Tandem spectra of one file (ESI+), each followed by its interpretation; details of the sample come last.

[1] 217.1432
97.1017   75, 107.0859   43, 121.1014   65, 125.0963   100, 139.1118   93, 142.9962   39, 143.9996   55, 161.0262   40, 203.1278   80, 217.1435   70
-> The ion is C11H21O4+. Possibly formed in the source. (p = 0.99). RT 887 s.
Annotated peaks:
  217.1435 = C11H21O4+ (precursor)
  203.1278 = C10H19O4+ loss of CH2
  139.1118 = C9H15O+ loss of C2H6O3
  125.0963 = C8H13O+ loss of C3H8O3
  121.1014 = C9H13+ loss of C2H8O4
  107.0859 = C8H11+
  97.1017 = C7H13+

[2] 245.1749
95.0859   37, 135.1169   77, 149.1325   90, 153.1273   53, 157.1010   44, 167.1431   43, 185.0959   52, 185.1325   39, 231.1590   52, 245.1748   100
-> Ion C13H25O4+, likely [M+H]+ of C13H24O4; structure open. (p = 0.91). RT 887 s.
Annotated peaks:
  245.1748 = C13H25O4+ (precursor)
  231.1590 = C12H23O4+ loss of CH2
  167.1431 = C11H19O+ loss of C2H6O3
  157.1010 = C12H13+ loss of CH12O4
  153.1273 = C10H17O+ loss of C3H8O3
  149.1325 = C11H17+ loss of C2H8O4
  135.1169 = C10H15+
  95.0859 = C7H11+

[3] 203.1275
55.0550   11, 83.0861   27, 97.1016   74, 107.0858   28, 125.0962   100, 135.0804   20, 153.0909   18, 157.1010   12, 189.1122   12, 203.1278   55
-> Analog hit: Azelaic acid | O=C(O)CCCCCCCC(=O)O | [M+H]+ | delta +14.0157 | +CH2. Formula C10H18O4, [M+H]+. The formula is firmer than the structure. RT 893 s.
Annotated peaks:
  203.1278 = C10H19O4+ (precursor)
  189.1122 = C9H17O4+ loss of CH2
  153.0909 = C9H13O2+ loss of CH6O2
  135.0804 = C9H11O+ loss of CH8O3
  125.0962 = C8H13O+ loss of C2H6O3
  107.0858 = C8H11+ loss of C2H8O4
  97.1016 = C7H13+
  83.0861 = C6H11+
  55.0550 = C4H7+

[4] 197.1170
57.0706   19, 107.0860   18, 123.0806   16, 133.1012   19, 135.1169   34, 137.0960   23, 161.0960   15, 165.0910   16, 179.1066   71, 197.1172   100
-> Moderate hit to Loliolide, CC1(C)CC(O)CC2(C)OC(=O)C=C12; C11H16O3 as [M+H]+. The formula is firmer than the structure. RT 900 s.
Annotated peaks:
  197.1172 = C11H17O3+ (precursor)
  179.1066 = C11H15O2+ loss of H2O
  161.0960 = C11H13O+ loss of 2 H2O
  137.0960 = C9H13O+ loss of C2H4O2
  135.1169 = C10H15+ loss of CH2O3
  133.1012 = C10H13+ loss of CH2O2 + H2O
  123.0806 = C8H11O+ loss of C3H6O2
  107.0860 = C8H11+ loss of C3H6O3

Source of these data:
Source given for the study: environmental samples
Preparation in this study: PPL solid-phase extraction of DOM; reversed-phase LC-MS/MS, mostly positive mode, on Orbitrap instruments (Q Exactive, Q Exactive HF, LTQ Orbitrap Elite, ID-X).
Extract: PPL solid-phase extraction
Material: algae extract 15% in marine DOM
Method: laboratory 8
Project: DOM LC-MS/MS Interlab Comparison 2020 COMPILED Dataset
